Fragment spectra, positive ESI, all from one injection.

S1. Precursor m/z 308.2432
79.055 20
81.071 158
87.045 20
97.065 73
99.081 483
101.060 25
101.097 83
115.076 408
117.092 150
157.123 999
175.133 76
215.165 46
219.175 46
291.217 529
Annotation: Likely formula C15H30O5 ([M+NH4]+, ion C15H34NO5+). Elutes at 7.3 min.
Assigned peaks: 81.071 = C6H9+; 97.065 = C6H9O+; 99.081 = C6H11O+; 101.097 = C6H13O+; 115.076 = C6H11O2+; 117.092 = C6H13O2+; 157.123 = C9H17O2+; 175.133 = C9H19O3+; 215.165 = C12H23O3+; 219.175 = C15H23O+; 291.217 = C15H31O5+

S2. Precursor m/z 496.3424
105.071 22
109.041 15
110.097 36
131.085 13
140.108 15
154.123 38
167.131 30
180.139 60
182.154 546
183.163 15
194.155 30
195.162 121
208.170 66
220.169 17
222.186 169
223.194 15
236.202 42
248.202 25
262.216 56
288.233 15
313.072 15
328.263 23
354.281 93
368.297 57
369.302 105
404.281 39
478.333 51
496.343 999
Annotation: Ion formula C31H46NO4+; adduct and structure open. Elutes at 7.8 min.
Assigned peaks: 105.071 = C8H9+; 110.097 = C7H12N+; 154.123 = C9H16NO+; 180.139 = C11H18NO+; 182.154 = C11H20NO+; 194.155 = C12H20NO+; 208.170 = C13H22NO+; 222.186 = C14H24NO+; 236.202 = C15H26NO+; 248.202 = C16H26NO+; 262.216 = C17H28NO+; 328.263 = C22H34NO+; 354.281 = C24H36NO+; 368.297 = C25H38NO+; 369.302 = C22H41O4+; 404.281 = C24H38NO4+; 478.333 = C31H44NO3+; 496.343 = precursor

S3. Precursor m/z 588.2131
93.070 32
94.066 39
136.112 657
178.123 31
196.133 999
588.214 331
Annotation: Formula only (level 4): ion C22H38NO17+; adduct uncertain. Elutes at 7.8 min.
Assigned peaks: 136.112 = C9H14N+; 196.133 = C11H18NO2+; 588.214 = precursor

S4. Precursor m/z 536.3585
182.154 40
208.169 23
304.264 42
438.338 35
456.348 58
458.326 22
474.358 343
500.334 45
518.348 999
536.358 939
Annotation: Likely formula C30H49NO7 ([M+H]+, ion C30H50NO7+). Elutes at 7.9 min.
Assigned peaks: 304.264 = C20H34NO+; 456.348 = C29H46NO3+; 474.358 = C29H48NO4+; 518.348 = C30H48NO6+; 536.358 = precursor
Possible structures for C30H49NO7 [M+H]+ (probability): Melearoride B, CCCC(O)CC1CCC(C)CCCCC(=O)N(C)C(Cc2ccc(OCC(O)C(C)(C)O)cc2)C(=O)O1 0.12; not listed 0.88

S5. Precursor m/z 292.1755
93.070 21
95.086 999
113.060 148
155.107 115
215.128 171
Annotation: Ion formula C13H26NO6+; adduct and structure open. Elutes at 7.9 min.
Assigned peaks: 95.086 = C7H11+; 113.060 = C6H9O2+; 155.107 = C9H15O2+; 215.128 = C11H19O4+

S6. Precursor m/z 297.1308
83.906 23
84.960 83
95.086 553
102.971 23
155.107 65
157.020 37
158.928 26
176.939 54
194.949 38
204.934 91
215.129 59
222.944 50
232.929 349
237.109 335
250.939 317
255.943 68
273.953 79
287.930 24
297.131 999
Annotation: Likely formula C13H22O6 ([M+Na]+, ion C13H22NaO6+). Elutes at 7.9 min.
Assigned peaks: 95.086 = C7H11+; 155.107 = C9H15O2+; 215.129 = C11H19O4+; 237.109 = C11H18NaO4+; 297.131 = precursor
Possible structures for C13H22O6 [M+Na]+ (probability): 2,2-bis(acetyloxymethyl)pentyl acetate, CCCC(COC(C)=O)(COC(C)=O)COC(C)=O 0.14; 4,7-diacetyloxyheptyl acetate, CC(=O)OCCCC(CCCOC(C)=O)OC(C)=O 0.06; (3,5-diacetyloxy-2,4-dimethylpentyl) acetate, CC(=O)OCC(C)C(OC(C)=O)C(C)COC(C)=O 0.06; CCCCC(OC(C)=O)C(COC(C)=O)OC(C)=O (in silico) 0.06; not listed 0.68

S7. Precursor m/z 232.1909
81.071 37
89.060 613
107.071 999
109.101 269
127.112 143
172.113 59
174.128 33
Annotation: Ion formula C12H26NO3+; adduct and structure open. Elutes at 8.0 min.
Assigned peaks: 107.071 = C4H11O3+; 109.101 = C8H13+; 127.112 = C8H15O+

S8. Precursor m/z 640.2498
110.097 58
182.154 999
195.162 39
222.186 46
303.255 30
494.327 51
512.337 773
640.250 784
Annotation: No confident match or formula. Elutes at 8.0 min.

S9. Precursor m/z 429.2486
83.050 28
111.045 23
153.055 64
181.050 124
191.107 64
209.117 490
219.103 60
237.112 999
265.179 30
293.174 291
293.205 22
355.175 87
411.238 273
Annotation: Ion formula C22H37O8+; adduct and structure open. Elutes at 8.2 min.
Assigned peaks: 153.055 = C8H9O3+; 181.050 = C9H9O4+; 191.107 = C12H15O2+; 209.117 = C12H17O3+; 219.103 = C13H15O3+; 237.112 = C13H17O4+; 293.174 = C17H25O4+; 355.175 = C18H27O7+; 411.238 = C22H35O7+

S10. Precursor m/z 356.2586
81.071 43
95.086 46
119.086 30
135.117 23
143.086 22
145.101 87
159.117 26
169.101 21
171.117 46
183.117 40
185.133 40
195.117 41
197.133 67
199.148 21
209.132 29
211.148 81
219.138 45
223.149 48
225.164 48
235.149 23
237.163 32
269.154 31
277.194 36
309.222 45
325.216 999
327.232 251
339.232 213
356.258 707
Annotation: Ion formula probably C23H34NO2+. Elutes at 8.4 min.
Assigned peaks: 81.071 = C6H9+; 95.086 = C7H11+; 145.101 = C11H13+; 171.117 = C13H15+; 183.117 = C14H15+; 185.133 = C14H17+; 195.117 = C15H15+; 197.133 = C15H17+; 211.148 = C16H19+; 219.138 = C14H19O2+; 223.149 = C17H19+; 225.164 = C17H21+; 309.222 = C22H29O+; 325.216 = C22H29O2+; 327.232 = C22H31O2+; 339.232 = C23H31O2+; 356.258 = precursor

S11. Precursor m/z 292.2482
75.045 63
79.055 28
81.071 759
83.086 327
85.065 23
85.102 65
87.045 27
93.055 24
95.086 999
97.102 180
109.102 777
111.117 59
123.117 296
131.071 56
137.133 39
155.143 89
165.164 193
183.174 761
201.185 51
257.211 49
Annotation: Likely formula C15H30O4 ([M+NH4]+, ion C15H34NO4+). Elutes at 8.4 min.
Assigned peaks: 75.045 = C3H7O2+; 81.071 = C6H9+; 83.086 = C6H11+; 85.102 = C6H13+; 95.086 = C7H11+; 97.102 = C7H13+; 109.102 = C8H13+; 111.117 = C8H15+; 123.117 = C9H15+; 131.071 = C6H11O3+; 155.143 = C10H19O+; 165.164 = C12H21+; 183.174 = C12H23O+; 201.185 = C12H25O2+; 257.211 = C15H29O3+

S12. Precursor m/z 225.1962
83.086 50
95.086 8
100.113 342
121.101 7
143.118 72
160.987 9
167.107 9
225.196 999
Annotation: Dicyclohexylurea, O=C(NC1CCCCC1)NC1CCCCC1; C13H24N2O, [M+H]+. No standard was run. Elutes at 8.5 min.
Assigned peaks: 83.086 = C6H11+ (piece *C1CCCCC1); 100.113 = C6H14N+ (piece *NC1CCCCC1); 143.118 = C7H15N2O+ (piece *NC(=O)NC1CCCCC1); 225.196 = precursor
Possible structures for C13H24N2O [M+H]+ (probability): Dicyclohexylurea, O=C(NC1CCCCC1)NC1CCCCC1 0.98; not listed 0.02

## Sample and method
Source given for the study: environmental samples
Acquired on: Q Exactive
Setting: surface seawater, pier
Method: acidic mobile phase
Material: seawater dissolved organic matter
Data set: 2D-DOM I
